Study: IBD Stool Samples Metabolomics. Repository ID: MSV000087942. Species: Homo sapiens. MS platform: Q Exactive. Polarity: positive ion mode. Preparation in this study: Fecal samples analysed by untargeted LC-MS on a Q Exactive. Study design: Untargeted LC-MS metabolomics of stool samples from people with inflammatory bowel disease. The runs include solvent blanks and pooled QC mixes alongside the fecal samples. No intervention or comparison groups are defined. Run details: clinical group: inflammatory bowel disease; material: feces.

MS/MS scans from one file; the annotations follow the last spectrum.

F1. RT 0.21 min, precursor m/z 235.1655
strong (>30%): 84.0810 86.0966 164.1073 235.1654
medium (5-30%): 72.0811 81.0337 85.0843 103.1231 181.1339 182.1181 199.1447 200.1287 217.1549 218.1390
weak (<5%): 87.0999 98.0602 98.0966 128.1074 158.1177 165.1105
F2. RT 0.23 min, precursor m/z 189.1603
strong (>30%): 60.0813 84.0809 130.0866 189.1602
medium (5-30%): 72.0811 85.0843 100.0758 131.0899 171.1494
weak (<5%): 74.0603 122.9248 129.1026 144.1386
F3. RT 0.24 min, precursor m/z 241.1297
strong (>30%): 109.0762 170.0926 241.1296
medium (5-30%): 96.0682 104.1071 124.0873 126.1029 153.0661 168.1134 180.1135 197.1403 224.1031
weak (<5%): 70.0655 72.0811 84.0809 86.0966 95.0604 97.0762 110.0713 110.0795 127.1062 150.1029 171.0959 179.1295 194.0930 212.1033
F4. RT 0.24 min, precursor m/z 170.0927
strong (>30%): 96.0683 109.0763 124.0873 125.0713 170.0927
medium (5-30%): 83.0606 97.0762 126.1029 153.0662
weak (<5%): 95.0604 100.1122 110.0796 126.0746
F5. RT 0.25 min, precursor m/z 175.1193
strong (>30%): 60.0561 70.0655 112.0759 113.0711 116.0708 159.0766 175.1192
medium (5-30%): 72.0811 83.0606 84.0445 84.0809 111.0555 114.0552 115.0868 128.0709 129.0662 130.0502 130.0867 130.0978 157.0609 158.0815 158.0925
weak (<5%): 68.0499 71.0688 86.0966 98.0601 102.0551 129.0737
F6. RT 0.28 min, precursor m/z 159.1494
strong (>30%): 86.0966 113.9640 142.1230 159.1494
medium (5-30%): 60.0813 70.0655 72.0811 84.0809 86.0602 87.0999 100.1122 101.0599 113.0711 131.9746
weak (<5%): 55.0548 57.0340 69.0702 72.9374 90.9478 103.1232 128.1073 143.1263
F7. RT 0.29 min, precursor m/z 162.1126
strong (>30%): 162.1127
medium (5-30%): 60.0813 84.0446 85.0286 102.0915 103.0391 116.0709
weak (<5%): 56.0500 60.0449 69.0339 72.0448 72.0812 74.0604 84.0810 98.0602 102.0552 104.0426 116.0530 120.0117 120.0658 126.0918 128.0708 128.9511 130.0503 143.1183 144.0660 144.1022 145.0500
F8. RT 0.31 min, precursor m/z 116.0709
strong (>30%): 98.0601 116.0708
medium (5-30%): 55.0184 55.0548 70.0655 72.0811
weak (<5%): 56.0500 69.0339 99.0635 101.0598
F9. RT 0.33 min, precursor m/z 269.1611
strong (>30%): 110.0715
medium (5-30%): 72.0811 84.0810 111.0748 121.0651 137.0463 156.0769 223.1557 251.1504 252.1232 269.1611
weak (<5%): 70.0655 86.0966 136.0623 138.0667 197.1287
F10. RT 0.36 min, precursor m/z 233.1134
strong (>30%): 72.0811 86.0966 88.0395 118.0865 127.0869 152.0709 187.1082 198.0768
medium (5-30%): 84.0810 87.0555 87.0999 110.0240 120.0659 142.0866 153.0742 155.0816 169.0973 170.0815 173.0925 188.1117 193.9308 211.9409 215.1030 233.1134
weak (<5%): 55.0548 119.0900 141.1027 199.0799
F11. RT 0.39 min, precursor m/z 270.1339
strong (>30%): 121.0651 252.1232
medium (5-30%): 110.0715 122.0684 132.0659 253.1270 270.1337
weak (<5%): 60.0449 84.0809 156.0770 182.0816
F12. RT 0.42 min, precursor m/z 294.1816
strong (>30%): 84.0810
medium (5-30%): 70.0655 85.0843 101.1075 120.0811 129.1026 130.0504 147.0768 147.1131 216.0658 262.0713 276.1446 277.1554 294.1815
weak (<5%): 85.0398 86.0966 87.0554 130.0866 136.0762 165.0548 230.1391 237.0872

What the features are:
F1 (235.1655): The ion is C10H23N2O4+.
Peak formulas, by exact mass: 72.0811 = C4H10N+; 81.0337 = C5H5O+; 84.0810 = C5H10N+; 86.0966 = C5H12N+; 103.1231 = C5H15N2+; 158.1177 = C8H16NO2+ (C2H7NO2 lost); 164.1073 = C10H14NO+ (H9NO3 lost); 181.1339 = C10H17N2O+ (3 H2O lost); 182.1181 = C10H16NO2+ (2 H2O + NH3 lost); 199.1447 = C10H19N2O2+ (2 H2O lost); 200.1287 = C10H18NO3+ (H2O + NH3 lost); 217.1549 = C10H21N2O3+ (H2O lost); 218.1390 = C10H20NO4+ (NH3 lost); 235.1654 = C10H23N2O4+ (precursor)
F2 (189.1603): Putatively Nepsilon,nepsilon,nepsilon-trimethyllysine (C9H20N2O2, [M+H]+): C[N+](C)(C)CCCCC(N)C(=O)[O-].
Peak formulas, by exact mass: 60.0813 = C3H10N+ protonated trimethylamine; 84.0809 = C5H10N+; 130.0866 = C6H12NO2+ (C3H9N lost); 144.1386 = C8H18NO+ (CH3NO lost); 189.1602 = C9H21N2O2+ (precursor)
F3 (241.1297): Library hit: Anserine; C10H16N4O3; [M+H]+; Cn1cncc1CC(NC(=O)CCN)C(=O)O.
Peak formulas, by exact mass: 95.0604 = C5H7N2+; 97.0762 = C5H9N2+; 109.0762 = C6H9N2+; 110.0713 = C5H8N3+ histidine immonium; 124.0873 = C6H10N3+; 126.1029 = C6H12N3+; 150.1029 = C8H12N3+ (C2H5NO3 lost); 153.0661 = C7H9N2O2+ (C3H8N2O lost); 168.1134 = C8H14N3O+ (C2H3NO2 lost); 170.0926 = C7H12N3O2+ (C3H5NO lost); 179.1295 = C9H15N4+ (CH2O3 lost); 180.1135 = C9H14N3O+ (CH3NO2 lost); 194.0930 = C9H12N3O2+ (CH5NO lost); 197.1403 = C9H17N4O+ (CO2 lost); 212.1033 = C9H14N3O3+ (CH3N lost); 224.1031 = C10H14N3O3+ (NH3 lost); 241.1296 = C10H17N4O3+ (precursor)
F4 (170.0927): The ion is C7H12N3O2+. Possibly formed in the source.
Peak formulas, by exact mass: 83.0606 = C4H7N2+ (C3H5NO2 lost); 97.0762 = C5H9N2+ (C2H3NO2 lost); 109.0763 = C6H9N2+ (CH3NO2 lost); 124.0873 = C6H10N3+ (CH2O2 lost); 125.0713 = C6H9N2O+ (CH3NO lost); 126.1029 = C6H12N3+ (CO2 lost); 153.0662 = C7H9N2O2+ (NH3 lost); 170.0927 = C7H12N3O2+ (precursor)
F5 (175.1193): The ion is C6H15N4O2+. Class: Carboxylic acids and derivatives. Possibly formed in the source.
Peak formulas, by exact mass: 68.0499 = C4H6N+; 70.0655 = C4H8N+; 72.0811 = C4H10N+; 83.0606 = C4H7N2+ (C2H8N2O2 lost); 84.0445 = C4H6NO+ (C2H9N3O lost); 84.0809 = C5H10N+ (CH5N3O2 lost); 86.0966 = C5H12N+ (CH3N3O2 lost); 102.0551 = C4H8NO2+ (C2H7N3 lost); 111.0555 = C5H7N2O+ (CH8N2O lost); 113.0711 = C5H9N2O+ (CH6N2O lost); 114.0552 = C5H8NO2+ (CH7N3 lost); 115.0868 = C5H11N2O+ (CH4N2O lost); 116.0708 = C5H10NO2+ (CH5N3 lost); 129.0662 = C5H9N2O2+ (CH6N2 lost); 130.0978 = C5H12N3O+ (CH3NO lost); 158.0925 = C6H12N3O2+ (NH3 lost); 175.1192 = C6H15N4O2+ (precursor)
F6 (159.1494): Likely formula C8H18N2O ([M+H]+, ion C8H19N2O+). Confidence 0.92.
Peak formulas, by exact mass: 55.0548 = C4H7+; 57.0340 = C3H5O+; 60.0813 = C3H10N+ (C5H9NO lost); 70.0655 = C4H8N+ (C4H11NO lost); 72.0811 = C4H10N+ (C4H9NO lost); 84.0809 = C5H10N+ (C3H9NO lost); 86.0602 = C4H8NO+ (C4H11N lost); 86.0966 = C5H12N+ (C3H7NO lost); 100.1122 = C6H14N+ (C2H5NO lost); 103.1232 = C5H15N2+ (C3H4O lost); 128.1073 = C7H14NO+ (CH5N lost); 142.1230 = C8H16NO+ (NH3 lost); 159.1494 = C8H19N2O+ (precursor)
F7 (162.1126): The ion is C7H16NO3+.
Peak formulas, by exact mass: 56.0500 = C3H6N+; 60.0449 = C2H6NO+; 60.0813 = C3H10N+; 72.0448 = C3H6NO+ (C4H10O2 lost); 72.0812 = C4H10N+ (C3H6O3 lost); 74.0604 = C3H8NO+ (C4H8O2 lost); 84.0446 = C4H6NO+ (C3H10O2 lost); 84.0810 = C5H10N+ (C2H6O3 lost); 85.0286 = C4H5O2+ (C3H11NO lost); 98.0602 = C5H8NO+ (C2H8O2 lost); 102.0552 = C4H8NO2+ (C3H8O lost); 102.0915 = C5H12NO+ (C2H4O2 lost); 103.0391 = C4H7O3+ (C3H9N lost); 116.0709 = C5H10NO2+ (C2H6O lost); 120.0658 = C4H10NO3+ (C3H6 lost); 126.0918 = C7H12NO+ (2 H2O lost); 128.0708 = C6H10NO2+ (CH6O lost); 144.1022 = C7H14NO2+ (H2O lost); 162.1127 = C7H16NO3+ (precursor)
F8 (116.0709): The ion is C5H10NO2+. Possibly formed in the source.
Peak formulas, by exact mass: 55.0184 = C3H3O+ (C2H7NO lost); 55.0548 = C4H7+ (CH3NO2 lost); 56.0500 = C3H6N+ (C2H4O2 lost); 70.0655 = C4H8N+ (CH2O2 lost); 72.0811 = C4H10N+ (CO2 lost); 98.0601 = C5H8NO+ (H2O lost); 116.0708 = C5H10NO2+ (precursor)
F9 (269.1611): [M+H]+ of C12H20N4O3. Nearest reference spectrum Histidinyl-Isoleucine, CCC(C)C(NC(=O)C(N)Cc1c[nH]cn1)C(=O)O; the fit is partial, so an isomer is as likely. Ambiguous: Histidinyl-Leucine (CC(C)CC(NC(=O)C(N)Cc1c[nH]cn1)C(=O)O) fits too.
Peak formulas, by exact mass: 70.0655 = C4H8N+; 72.0811 = C4H10N+; 84.0810 = C5H10N+; 86.0966 = C5H12N+; 110.0715 = C5H8N3+; 137.0463 = C5H5N4O+; 138.0667 = C6H8N3O+; 156.0769 = C6H10N3O2+; 223.1557 = C11H19N4O+ (CH2O2 lost); 251.1504 = C12H19N4O2+ (H2O lost); 269.1611 = C12H21N4O3+ (precursor)
F10 (233.1134): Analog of aspartylleucine (CC(C)CC(NC(=O)C(N)CC(=O)O)C(=O)O); mass difference -14.0157, -CH2. 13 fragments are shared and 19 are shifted. That gives C9H16N2O5 ([M+H]+). Most simply one CH2 fewer (demethylated form or lower homolog), position undetermined. The link is tentative.
Peak formulas, by exact mass: 55.0548 = C4H7+; 72.0811 = C4H10N+; 84.0810 = C5H10N+; 86.0966 = C5H12N+; 87.0555 = C3H7N2O+; 88.0395 = C3H6NO2+; 110.0240 = C5H4NO2+; 118.0865 = C5H12NO2+; 127.0869 = C6H11N2O+; 141.1027 = C7H13N2O+ (C2H4O4 lost); 142.0866 = C7H12NO2+ (C2H5NO3 lost); 152.0709 = C8H10NO2+ (CH7NO3 lost); 155.0816 = C7H11N2O2+ (C2H6O3 lost); 169.0973 = C8H13N2O2+ (CH2O2 + H2O lost); 170.0815 = C8H12NO3+ (CH5NO2 lost); 173.0925 = C7H13N2O3+ (C2H4O2 lost); 187.1082 = C8H15N2O3+ (CH2O2 lost); 198.0768 = C9H12NO4+ (H2O + NH3 lost); 215.1030 = C9H15N2O4+ (H2O lost); 233.1134 = C9H17N2O5+ (precursor)
F11 (270.1339): Likely formula C13H19NO5 ([M+H]+, ion C13H20NO5+).
Peak formulas, by exact mass: 60.0449 = C2H6NO+; 121.0651 = C8H9O+; 132.0659 = C5H10NO3+; 182.0816 = C9H12NO3+ (C4H8O2 lost); 252.1232 = C13H18NO4+ (H2O lost); 270.1337 = C13H20NO5+ (precursor)
F12 (294.1816): Likely formula C15H23N3O3 ([M+H]+, ion C15H24N3O3+). Confidence 0.97.
Peak formulas, by exact mass: 70.0655 = C4H8N+; 84.0810 = C5H10N+; 85.0398 = C3H5N2O+; 86.0966 = C5H12N+; 87.0554 = C3H7N2O+; 101.1075 = C5H13N2+; 120.0811 = C8H10N+; 129.1026 = C6H13N2O+; 130.0504 = C5H8NO3+; 130.0866 = C6H12NO2+; 136.0762 = C8H10NO+; 147.0768 = C5H11N2O3+; 147.1131 = C6H15N2O2+; 277.1554 = C15H21N2O3+ (NH3 lost); 294.1815 = C15H24N3O3+ (precursor)
Chance of each structure for C15H23N3O3 [M+H]+: 47% Lysylphenylalanine, NCCCCC(N)C(=O)NC(Cc1ccccc1)C(=O)O; 11% phenylalanyllysine, NCCCCC(NC(=O)C(N)Cc1ccccc1)C(=O)O; 42% something else
